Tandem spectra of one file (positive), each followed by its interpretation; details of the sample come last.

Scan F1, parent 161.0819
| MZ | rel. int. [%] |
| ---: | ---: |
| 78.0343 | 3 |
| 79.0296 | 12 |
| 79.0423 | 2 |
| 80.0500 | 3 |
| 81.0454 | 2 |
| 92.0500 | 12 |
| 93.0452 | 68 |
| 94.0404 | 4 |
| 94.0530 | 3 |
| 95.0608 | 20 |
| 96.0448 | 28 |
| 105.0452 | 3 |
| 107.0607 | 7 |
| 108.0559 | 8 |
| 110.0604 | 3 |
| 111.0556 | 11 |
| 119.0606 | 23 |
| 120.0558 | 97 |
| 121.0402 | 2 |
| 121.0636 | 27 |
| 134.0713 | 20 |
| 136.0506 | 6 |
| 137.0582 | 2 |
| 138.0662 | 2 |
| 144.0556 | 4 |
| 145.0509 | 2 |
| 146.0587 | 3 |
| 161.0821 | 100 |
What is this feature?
Composition C8H9N4+; not identified further. RT 24 s.
Peak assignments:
161.0821 precursor
134.0713 C7H8N3+ loss of HCN
121.0636 C6H7N3+•
120.0558 C6H6N3+ loss of C2H3N
119.0606 C7H7N2+ loss of CH2N2
108.0559 C5H6N3+ loss of C3H3N
107.0607 C6H7N2+ loss of C2H2N2
95.0608 C5H7N2+ loss of C3H2N2
94.0404 C4H4N3+ loss of C4H5N
93.0452 C5H5N2+ loss of C3H4N2
92.0500 C6H6N+ loss of C2H3N3
79.0296 C4H3N2+ loss of C4H6N2

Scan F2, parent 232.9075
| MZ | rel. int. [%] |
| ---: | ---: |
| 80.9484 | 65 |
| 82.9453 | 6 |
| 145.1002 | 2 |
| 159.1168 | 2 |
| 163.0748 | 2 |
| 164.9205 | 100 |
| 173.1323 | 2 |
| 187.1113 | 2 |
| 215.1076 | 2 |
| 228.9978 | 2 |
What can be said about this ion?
Unknown. RT 36 s.

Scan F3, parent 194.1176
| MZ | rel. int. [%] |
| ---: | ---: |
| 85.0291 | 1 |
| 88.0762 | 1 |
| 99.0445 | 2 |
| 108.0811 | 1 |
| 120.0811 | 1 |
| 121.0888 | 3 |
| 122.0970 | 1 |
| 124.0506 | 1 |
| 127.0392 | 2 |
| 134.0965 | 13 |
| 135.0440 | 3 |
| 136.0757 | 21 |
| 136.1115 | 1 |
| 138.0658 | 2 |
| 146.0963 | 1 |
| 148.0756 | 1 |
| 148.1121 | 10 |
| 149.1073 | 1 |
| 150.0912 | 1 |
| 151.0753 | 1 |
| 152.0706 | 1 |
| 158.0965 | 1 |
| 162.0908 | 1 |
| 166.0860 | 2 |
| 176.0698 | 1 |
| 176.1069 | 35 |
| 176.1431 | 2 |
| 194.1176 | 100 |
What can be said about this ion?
Composition C11H16NO2+; not identified further. RT 40 s.
Peak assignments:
194.1176 precursor
176.1069 C11H14NO+ loss of H2O
166.0860 C9H12NO2+ loss of C2H4
162.0908 C10H12NO+ loss of CH4O
148.1121 C10H14N+ loss of CH2O2
136.0757 C8H10NO+ loss of C3H6O
135.0440 C8H7O2+ loss of C3H9N
134.0965 C9H12N+ loss of C2H4O2
108.0811 C7H10N+ loss of C4H6O2
99.0445 C5H7O2+ loss of C6H9N

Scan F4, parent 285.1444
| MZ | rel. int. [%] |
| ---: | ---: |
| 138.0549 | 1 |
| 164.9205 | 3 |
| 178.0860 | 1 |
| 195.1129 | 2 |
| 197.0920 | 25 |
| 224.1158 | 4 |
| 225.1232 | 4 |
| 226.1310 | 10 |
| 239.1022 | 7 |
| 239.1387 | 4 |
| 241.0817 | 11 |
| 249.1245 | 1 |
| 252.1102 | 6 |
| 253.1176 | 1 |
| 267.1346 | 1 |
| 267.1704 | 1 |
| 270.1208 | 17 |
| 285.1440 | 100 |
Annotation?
[M+H]+, C13H20N2O5, CC=CNC1=C(OC)C(=NCC(=O)O)CC(O)(CO)C1, Palythene [level 2] Ambiguous: CCC=NC1=C(OC)C(=NCC(=O)O)CC(O)(CO)C1 fits too. Belongs to Carboxylic acids and derivatives. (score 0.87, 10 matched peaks). RT 40 s.
Peak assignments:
285.1440 precursor
270.1208 C12H18N2O5+•
267.1346 C13H19N2O4+ loss of H2O
241.0817 C10H13N2O5+ loss of C3H8
239.1022 C11H15N2O4+ loss of C2H6O
226.1310 C11H18N2O3+•
224.1158 C11H16N2O3+•
197.0920 C9H13N2O3+ loss of C4H8O2
195.1129 C10H15N2O2+ loss of C3H6O3
178.0860 C10H12NO2+
138.0549 C7H8NO2+

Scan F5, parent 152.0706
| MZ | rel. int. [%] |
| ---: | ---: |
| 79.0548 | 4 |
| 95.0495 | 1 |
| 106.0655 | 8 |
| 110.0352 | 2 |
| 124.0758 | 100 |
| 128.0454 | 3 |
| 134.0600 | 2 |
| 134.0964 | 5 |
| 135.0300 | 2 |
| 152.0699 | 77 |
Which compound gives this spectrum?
Composition C8H10NO2+; not identified further. Likely class: Pyridines and derivatives. RT 41 s.
Peak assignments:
152.0699 precursor
124.0758 C7H10NO+ loss of CO
106.0655 C7H8N+ loss of CH2O2

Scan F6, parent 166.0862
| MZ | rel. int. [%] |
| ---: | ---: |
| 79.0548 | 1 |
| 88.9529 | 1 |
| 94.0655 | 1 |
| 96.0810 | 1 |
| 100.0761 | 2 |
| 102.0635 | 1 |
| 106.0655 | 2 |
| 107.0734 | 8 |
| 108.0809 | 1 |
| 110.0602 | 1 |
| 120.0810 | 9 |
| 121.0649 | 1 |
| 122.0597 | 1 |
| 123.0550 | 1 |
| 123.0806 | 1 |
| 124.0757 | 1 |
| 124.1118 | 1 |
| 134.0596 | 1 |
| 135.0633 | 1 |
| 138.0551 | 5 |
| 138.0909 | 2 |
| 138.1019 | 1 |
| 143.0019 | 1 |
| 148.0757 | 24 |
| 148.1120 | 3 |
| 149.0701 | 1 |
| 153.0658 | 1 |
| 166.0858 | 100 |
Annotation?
Ion C9H12NO2+, likely [M+H]+ of C9H11NO2; structure open. RT 52 s.
Peak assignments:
166.0858 precursor
148.0757 C9H10NO+ loss of H2O
138.0909 C8H12NO+ loss of CO
138.0551 C7H8NO2+ loss of C2H4
124.0757 C7H10NO+ loss of C2H2O
121.0649 C8H9O+ loss of CH3NO
120.0810 C8H10N+ loss of CH2O2
108.0809 C7H10N+ loss of C2H2O2
107.0734 C7H9N+•
106.0655 C7H8N+ loss of C2H4O2
100.0761 C5H10NO+ loss of C4H2O

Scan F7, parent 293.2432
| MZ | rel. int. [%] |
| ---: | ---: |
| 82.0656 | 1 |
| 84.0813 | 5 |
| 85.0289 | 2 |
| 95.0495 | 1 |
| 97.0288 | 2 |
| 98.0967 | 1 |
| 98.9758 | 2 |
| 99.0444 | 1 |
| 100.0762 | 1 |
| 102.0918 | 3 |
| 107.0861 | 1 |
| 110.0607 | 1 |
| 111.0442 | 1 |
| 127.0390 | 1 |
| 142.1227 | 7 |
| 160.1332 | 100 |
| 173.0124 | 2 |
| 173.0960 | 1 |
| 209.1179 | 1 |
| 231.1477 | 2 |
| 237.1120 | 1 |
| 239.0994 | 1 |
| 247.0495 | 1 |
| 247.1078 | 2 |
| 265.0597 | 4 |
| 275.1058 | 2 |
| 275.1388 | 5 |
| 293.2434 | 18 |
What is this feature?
[M+H]+ of C14H32N2O4: Edetol, CC(O)CN(CCN(CC(C)O)CC(C)O)CC(C)O. Likely class: Organonitrogen compounds. RT 53 s.
Candidates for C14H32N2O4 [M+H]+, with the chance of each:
Edetol, CC(O)CN(CCN(CC(C)O)CC(C)O)CC(C)O 0.90
not listed 0.10
Peak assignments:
293.2434 precursor
160.1332 C8H18NO2+ from *CCN(CC(C)O)CC(C)O
142.1227 C8H16NO+
84.0813 C5H10N+

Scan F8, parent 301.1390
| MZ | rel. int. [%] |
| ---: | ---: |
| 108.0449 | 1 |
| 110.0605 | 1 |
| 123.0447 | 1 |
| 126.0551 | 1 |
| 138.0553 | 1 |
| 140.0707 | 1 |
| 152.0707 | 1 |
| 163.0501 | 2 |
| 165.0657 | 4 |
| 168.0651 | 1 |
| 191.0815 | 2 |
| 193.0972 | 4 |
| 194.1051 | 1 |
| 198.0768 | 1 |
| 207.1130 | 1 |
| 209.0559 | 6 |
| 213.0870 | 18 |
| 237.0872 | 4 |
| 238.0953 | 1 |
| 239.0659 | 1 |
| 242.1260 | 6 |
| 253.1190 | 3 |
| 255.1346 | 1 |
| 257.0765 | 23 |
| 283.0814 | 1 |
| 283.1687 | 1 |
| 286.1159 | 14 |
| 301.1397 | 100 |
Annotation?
Ion C13H21N2O6+, likely [M+H]+ of C13H20N2O6; structure open. Likely class: Carboxylic acids and derivatives. RT 55 s.
Peak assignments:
301.1397 precursor
286.1159 C12H18N2O6+•
257.0765 C10H13N2O6+ loss of C3H8
253.1190 C12H17N2O4+ loss of CH4O2
242.1260 C11H18N2O4+•
237.0872 C11H13N2O4+ loss of C2H8O2
213.0870 C9H13N2O4+ loss of C4H8O2
207.1130 C11H15N2O2+ loss of C2H6O4
198.0768 C9H12NO4+
193.0972 C10H13N2O2+
191.0815 C10H11N2O2+
165.0657 C8H9N2O2+
163.0501 C8H7N2O2+
108.0449 C6H6NO+

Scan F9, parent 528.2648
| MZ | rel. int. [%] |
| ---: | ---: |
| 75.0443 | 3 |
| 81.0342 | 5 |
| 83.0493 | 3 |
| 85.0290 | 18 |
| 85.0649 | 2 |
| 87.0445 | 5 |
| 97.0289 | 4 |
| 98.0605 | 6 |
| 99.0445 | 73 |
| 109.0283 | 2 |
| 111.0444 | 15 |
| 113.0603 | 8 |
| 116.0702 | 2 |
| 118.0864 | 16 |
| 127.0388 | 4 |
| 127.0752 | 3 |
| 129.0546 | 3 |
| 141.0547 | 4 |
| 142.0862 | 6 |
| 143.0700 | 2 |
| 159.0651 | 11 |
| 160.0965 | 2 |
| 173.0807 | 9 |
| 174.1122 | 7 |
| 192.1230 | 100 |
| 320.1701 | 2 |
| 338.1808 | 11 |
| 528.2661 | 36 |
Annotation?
Ion C22H42NO13+, likely [M+H]+ of C22H41NO13; structure open. Likely class: Organooxygen compounds. RT 56 s.
Peak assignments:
528.2661 precursor
338.1808 C14H28NO8+
192.1230 C8H18NO4+
174.1122 C8H16NO3+
173.0807 C8H13O4+
159.0651 C7H11O4+
142.0862 C7H12NO2+
127.0388 C6H7O3+
118.0864 C5H12NO2+
113.0603 C6H9O2+
111.0444 C6H7O2+
99.0445 C5H7O2+
98.0605 C5H8NO+
87.0445 C4H7O2+
85.0290 C4H5O2+
81.0342 C5H5O+

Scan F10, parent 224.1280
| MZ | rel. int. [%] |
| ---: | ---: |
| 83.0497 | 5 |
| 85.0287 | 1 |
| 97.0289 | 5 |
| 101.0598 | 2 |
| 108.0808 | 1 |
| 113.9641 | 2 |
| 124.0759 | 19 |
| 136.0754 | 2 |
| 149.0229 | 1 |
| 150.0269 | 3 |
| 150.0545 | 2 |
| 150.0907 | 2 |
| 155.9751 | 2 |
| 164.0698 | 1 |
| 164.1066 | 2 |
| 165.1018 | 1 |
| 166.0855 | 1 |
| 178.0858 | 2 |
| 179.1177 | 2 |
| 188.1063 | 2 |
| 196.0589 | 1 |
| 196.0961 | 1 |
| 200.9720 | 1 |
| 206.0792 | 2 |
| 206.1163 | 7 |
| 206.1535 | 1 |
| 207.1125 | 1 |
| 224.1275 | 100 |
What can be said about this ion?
Composition C12H18NO3+; not identified further. RT 56 s.
Peak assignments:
224.1275 precursor
178.0858 C10H12NO2+ loss of C2H6O
164.1066 C10H14NO+ loss of C2H4O2
150.0907 C9H12NO+ loss of C3H6O2
150.0545 C8H8NO2+ loss of C4H10O
136.0754 C8H10NO+ loss of C4H8O2
124.0759 C7H10NO+
108.0808 C7H10N+
101.0598 C5H9O2+
97.0289 C5H5O2+
85.0287 C4H5O2+
83.0497 C5H7O+

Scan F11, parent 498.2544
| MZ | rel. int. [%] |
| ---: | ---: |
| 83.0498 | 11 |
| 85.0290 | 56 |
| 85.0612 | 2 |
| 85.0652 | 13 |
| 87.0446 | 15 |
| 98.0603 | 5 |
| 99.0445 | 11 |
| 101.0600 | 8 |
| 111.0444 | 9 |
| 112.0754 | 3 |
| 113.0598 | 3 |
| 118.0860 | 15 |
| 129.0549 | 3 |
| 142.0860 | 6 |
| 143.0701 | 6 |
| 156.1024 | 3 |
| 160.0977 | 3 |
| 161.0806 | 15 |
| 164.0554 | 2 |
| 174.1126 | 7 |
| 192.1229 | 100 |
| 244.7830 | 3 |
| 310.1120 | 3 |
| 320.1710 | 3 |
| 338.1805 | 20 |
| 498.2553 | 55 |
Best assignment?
Ion C21H40NO12+, likely [M+H]+ of C21H39NO12; structure open. Likely class: Organooxygen compounds. RT 56 s.
Peak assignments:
498.2553 precursor
192.1229 C8H18NO4+
174.1126 C8H16NO3+
161.0806 C7H13O4+
143.0701 C7H11O3+
142.0860 C7H12NO2+
118.0860 C5H12NO2+
111.0444 C6H7O2+
101.0600 C5H9O2+
99.0445 C5H7O2+
98.0603 C5H8NO+
87.0446 C4H7O2+
85.0652 C5H9O+
85.0290 C4H5O2+
83.0498 C5H7O+

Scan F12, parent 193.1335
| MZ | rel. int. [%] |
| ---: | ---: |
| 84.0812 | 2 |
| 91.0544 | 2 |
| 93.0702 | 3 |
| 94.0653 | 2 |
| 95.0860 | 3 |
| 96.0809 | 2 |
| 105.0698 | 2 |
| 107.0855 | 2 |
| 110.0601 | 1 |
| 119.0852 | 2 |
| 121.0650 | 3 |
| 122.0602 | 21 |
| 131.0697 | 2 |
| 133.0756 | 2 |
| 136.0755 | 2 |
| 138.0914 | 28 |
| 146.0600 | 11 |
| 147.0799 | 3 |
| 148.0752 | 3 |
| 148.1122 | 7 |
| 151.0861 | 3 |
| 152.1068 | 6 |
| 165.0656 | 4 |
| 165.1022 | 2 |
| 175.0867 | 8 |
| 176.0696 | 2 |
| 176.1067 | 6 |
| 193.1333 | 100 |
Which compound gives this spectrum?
Composition C11H17N2O+; not identified further. RT 57 s.
Peak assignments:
193.1333 precursor
176.1067 C11H14NO+ loss of NH3
165.1022 C9H13N2O+ loss of C2H4
152.1068 C9H14NO+ loss of C2H3N
151.0861 C8H11N2O+ loss of C3H6
148.1122 C10H14N+ loss of CH3NO
148.0752 C9H10NO+ loss of C2H7N
147.0799 C10H11O+ loss of CH6N2
138.0914 C8H12NO+ loss of C3H5N
136.0755 C8H10NO+ loss of C3H7N
133.0756 C8H9N2+ loss of C3H8O
122.0602 C7H8NO+ loss of C4H9N
121.0650 C8H9O+ loss of C3H8N2
119.0852 C9H11+ loss of C2H6N2O
110.0601 C6H8NO+ loss of C5H9N
107.0855 C8H11+ loss of C3H6N2O
105.0698 C8H9+ loss of C3H8N2O
96.0809 C6H10N+ loss of C5H7NO
95.0860 C7H11+ loss of C4H6N2O
94.0653 C6H8N+ loss of C5H9NO
93.0702 C7H9+
91.0544 C7H7+
84.0812 C5H10N+

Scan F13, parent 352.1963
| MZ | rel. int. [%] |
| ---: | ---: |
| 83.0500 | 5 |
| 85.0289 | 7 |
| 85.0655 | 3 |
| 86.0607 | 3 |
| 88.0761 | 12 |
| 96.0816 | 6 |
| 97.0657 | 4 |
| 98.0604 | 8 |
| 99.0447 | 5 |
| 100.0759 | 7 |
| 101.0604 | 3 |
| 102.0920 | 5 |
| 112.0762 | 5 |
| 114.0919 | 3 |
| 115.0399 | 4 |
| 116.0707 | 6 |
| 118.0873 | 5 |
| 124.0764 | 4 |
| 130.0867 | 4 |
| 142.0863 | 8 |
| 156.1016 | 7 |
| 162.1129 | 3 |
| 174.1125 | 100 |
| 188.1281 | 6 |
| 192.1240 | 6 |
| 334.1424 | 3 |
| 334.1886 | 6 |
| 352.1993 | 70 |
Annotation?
Composition C15H30NO8+; not identified further. Likely class: Organooxygen compounds. RT 57 s.
Peak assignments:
352.1993 precursor
192.1240 C8H18NO4+
188.1281 C9H18NO3+
174.1125 C8H16NO3+
156.1016 C8H14NO2+
142.0863 C7H12NO2+
124.0764 C7H10NO+
118.0873 C5H12NO2+
116.0707 C5H10NO2+
115.0399 C5H7O3+
112.0762 C6H10NO+
102.0920 C5H12NO+
100.0759 C5H10NO+
99.0447 C5H7O2+
98.0604 C5H8NO+
96.0816 C6H10N+
88.0761 C4H10NO+
85.0289 C4H5O2+
83.0500 C5H7O+

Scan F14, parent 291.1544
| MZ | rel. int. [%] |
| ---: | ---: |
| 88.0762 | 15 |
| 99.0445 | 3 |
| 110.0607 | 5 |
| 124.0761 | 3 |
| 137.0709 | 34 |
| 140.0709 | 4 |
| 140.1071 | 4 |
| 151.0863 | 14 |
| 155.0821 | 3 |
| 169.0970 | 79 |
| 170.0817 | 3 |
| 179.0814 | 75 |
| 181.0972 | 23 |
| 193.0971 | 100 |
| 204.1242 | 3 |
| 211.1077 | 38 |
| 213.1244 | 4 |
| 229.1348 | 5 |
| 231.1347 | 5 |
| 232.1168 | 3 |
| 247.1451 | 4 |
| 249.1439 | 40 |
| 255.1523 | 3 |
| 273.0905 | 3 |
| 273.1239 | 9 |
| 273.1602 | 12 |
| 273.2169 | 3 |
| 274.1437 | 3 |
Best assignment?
Ion C12H23N2O6+, likely [M+H]+ of C12H22N2O6; structure open. RT 67 s.
Peak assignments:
231.1347 C10H19N2O4+ loss of C2H4O2
213.1244 C10H17N2O3+ loss of C2H6O3
211.1077 C10H15N2O3+ loss of C2H8O3
193.0971 C10H13N2O2+ loss of C2H10O4
181.0972 C9H13N2O2+
179.0814 C9H11N2O2+
169.0970 C8H13N2O2+
151.0863 C8H11N2O+
137.0709 C7H9N2O+
110.0607 C6H8NO+
88.0762 C4H10NO+

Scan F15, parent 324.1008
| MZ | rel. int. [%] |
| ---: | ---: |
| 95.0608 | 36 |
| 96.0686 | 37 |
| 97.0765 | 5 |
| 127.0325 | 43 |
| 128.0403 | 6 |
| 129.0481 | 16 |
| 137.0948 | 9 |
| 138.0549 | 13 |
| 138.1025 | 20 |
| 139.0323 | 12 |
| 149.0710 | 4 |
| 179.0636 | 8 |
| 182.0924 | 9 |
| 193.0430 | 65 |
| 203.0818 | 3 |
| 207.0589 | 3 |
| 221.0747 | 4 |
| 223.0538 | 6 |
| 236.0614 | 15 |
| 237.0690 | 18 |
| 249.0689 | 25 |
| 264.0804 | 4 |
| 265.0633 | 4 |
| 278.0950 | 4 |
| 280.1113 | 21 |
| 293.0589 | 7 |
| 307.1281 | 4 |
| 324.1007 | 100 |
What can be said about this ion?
Composition C14H18N3O4S+; not identified further. RT 68 s.
Peak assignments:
324.1007 precursor
293.0589 C13H13N2O4S+ loss of CH5N
280.1113 C13H18N3O2S+ loss of CO2
264.0804 C12H14N3O2S+ loss of C2H4O2
249.0689 C12H13N2O2S+ loss of C2H5NO2
237.0690 C11H13N2O2S+ loss of C3H5NO2
236.0614 C11H12N2O2S+•
223.0538 C10H11N2O2S+
221.0747 C11H13N2OS+
207.0589 C10H11N2OS+
203.0818 C11H11N2O2+
193.0430 C9H9N2OS+
182.0924 C8H12N3O2+
179.0636 C9H11N2S+
149.0710 C8H9N2O+
139.0323 C6H7N2S+
138.1025 C7H12N3+
138.0549 C7H8NO2+
137.0948 C7H11N3+•
129.0481 C5H9N2S+
127.0325 C5H7N2S+
97.0765 C5H9N2+
95.0608 C5H7N2+

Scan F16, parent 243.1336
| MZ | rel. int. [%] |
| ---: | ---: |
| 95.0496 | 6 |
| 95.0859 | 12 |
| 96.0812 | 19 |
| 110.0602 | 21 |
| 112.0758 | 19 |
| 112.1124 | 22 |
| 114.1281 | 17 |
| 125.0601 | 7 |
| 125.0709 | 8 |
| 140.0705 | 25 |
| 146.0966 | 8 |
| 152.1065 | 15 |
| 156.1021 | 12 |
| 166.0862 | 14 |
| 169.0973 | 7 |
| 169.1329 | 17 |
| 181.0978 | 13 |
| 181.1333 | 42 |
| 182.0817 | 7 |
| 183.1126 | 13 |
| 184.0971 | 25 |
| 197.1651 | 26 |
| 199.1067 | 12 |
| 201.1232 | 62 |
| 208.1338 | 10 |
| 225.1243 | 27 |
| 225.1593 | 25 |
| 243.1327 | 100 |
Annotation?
Composition C11H19N2O4+; not identified further. RT 71 s.
Peak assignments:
243.1327 precursor
225.1243 C11H17N2O3+ loss of H2O
201.1232 C9H17N2O3+ loss of C2H2O
184.0971 C9H14NO3+ loss of C2H5NO
183.1126 C9H15N2O2+ loss of C2H4O2
182.0817 C9H12NO3+ loss of C2H7NO
181.1333 C10H17N2O+ loss of CH2O3
181.0978 C9H13N2O2+ loss of C2H6O2
169.1329 C9H17N2O+ loss of C2H2O3
169.0973 C8H13N2O2+ loss of C3H6O2
166.0862 C9H12NO2+ loss of C2H7NO2
156.1021 C8H14NO2+ loss of C3H5NO2
152.1065 C9H14NO+ loss of C2H5NO3
146.0966 C10H12N+ loss of CH7NO4
140.0705 C7H10NO2+
125.0709 C6H9N2O+
125.0601 C7H9O2+
114.1281 C7H16N+
112.1124 C7H14N+
112.0758 C6H10NO+
110.0602 C6H8NO+
96.0812 C6H10N+
95.0859 C7H11+
95.0496 C6H7O+

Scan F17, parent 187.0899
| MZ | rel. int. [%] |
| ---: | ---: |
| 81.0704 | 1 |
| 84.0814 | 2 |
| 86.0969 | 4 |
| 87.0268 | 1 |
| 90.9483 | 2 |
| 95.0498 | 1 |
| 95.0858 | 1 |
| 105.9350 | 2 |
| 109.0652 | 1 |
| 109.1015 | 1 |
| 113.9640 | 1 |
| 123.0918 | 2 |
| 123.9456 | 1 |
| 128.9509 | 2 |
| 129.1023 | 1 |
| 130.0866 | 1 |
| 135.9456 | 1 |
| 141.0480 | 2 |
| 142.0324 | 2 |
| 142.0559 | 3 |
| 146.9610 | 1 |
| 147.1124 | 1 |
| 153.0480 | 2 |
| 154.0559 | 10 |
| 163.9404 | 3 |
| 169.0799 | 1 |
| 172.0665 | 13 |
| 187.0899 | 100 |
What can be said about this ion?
Formula only (level 4): ion C8H15N2OS+; adduct uncertain. RT 73 s.
Peak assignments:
187.0899 precursor
169.0799 C8H13N2S+ loss of H2O
154.0559 C7H10N2S+•
153.0480 C7H9N2S+ loss of CH6O
142.0324 C6H8NOS+ loss of C2H7N
141.0480 C6H9N2S+ loss of C2H6O
129.1023 C6H13N2O+ loss of C2H2S
109.1015 C8H13+ loss of H2N2OS
109.0652 C7H9O+ loss of CH6N2S
95.0858 C7H11+ loss of CH4N2OS
95.0498 C6H7O+ loss of C2H8N2S
87.0268 C4H7S+
86.0969 C5H12N+
84.0814 C5H10N+
81.0704 C6H9+

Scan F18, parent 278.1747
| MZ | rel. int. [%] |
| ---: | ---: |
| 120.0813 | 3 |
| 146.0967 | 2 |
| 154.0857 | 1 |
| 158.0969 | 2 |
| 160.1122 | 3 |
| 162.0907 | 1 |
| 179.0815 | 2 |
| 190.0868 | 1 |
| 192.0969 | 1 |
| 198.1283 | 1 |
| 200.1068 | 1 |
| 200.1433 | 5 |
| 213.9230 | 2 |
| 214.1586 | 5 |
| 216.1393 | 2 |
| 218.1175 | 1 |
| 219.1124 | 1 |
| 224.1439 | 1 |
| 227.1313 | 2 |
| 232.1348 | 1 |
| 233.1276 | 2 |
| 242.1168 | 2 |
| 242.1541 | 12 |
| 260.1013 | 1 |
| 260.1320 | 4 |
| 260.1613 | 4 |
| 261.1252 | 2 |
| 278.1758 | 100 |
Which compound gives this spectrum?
Composition C16H24NO3+; not identified further. RT 74 s.
Candidates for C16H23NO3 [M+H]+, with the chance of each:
CC1C=C2N3CCC(O)C24C(CC(=O)C4CC(O)C3)C1 0.11
CC1CC2(O)N3C=CCC24C(CCC3)C(=O)CC4C1O 0.11
CC1CC2CC(=O)C3CC(O)CN4C=CCC23C4(O)C1 0.08
not listed 0.70
Peak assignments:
278.1758 precursor
242.1541 C16H20NO+ loss of 2 H2O
227.1313 C15H17NO+•
224.1439 C16H18N+ loss of 3 H2O
218.1175 C13H16NO2+ loss of C3H8O
216.1393 C14H18NO+ loss of C2H6O2
214.1586 C15H20N+ loss of CH2O2 + H2O
200.1433 C14H18N+ loss of C2H6O3
200.1068 C13H14NO+ loss of C3H10O2
198.1283 C14H16N+ loss of C2H8O3
190.0868 C11H12NO2+ loss of C5H12O
162.0907 C10H12NO+
160.1122 C11H14N+
158.0969 C11H12N+
154.0857 C8H12NO2+
146.0967 C10H12N+
120.0813 C8H10N+

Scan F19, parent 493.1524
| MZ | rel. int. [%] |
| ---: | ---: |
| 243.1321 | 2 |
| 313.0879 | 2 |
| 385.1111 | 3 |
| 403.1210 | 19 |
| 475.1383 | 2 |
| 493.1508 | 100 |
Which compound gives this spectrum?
No confident match or formula. RT 76 s.

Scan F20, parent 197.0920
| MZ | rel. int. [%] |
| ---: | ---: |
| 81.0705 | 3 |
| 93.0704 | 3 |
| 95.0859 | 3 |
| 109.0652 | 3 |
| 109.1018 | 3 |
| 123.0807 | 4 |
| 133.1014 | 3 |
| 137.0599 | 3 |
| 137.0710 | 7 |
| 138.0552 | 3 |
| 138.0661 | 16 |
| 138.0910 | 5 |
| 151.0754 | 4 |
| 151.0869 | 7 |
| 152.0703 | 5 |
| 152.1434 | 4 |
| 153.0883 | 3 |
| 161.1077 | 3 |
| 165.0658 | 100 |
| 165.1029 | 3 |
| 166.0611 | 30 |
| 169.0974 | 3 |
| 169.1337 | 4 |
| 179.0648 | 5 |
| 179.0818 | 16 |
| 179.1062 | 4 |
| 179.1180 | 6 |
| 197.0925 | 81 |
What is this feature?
Composition C9H13N2O3+; not identified further. Possibly formed in the source. RT 79 s.
Peak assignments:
197.0925 precursor
179.0818 C9H11N2O2+ loss of H2O
165.0658 C8H9N2O2+ loss of CH4O
152.0703 C8H10NO2+ loss of CH3NO
151.0869 C8H11N2O+ loss of CH2O2
138.0910 C8H12NO+ loss of CHNO2
137.0710 C7H9N2O+ loss of C2H4O2

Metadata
Source given for the study: environmental samples
Mass spectrometer: Q Exactive
Preparation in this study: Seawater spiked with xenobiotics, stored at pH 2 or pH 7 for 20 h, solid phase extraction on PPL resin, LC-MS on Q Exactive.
Sample metadata: dose: 10 ng; material: seawater extracted on PPL resin; time: 20 h; treatment: xenobiotic mix spike; setting: coastal seawater pier; storage ph: 7
Title: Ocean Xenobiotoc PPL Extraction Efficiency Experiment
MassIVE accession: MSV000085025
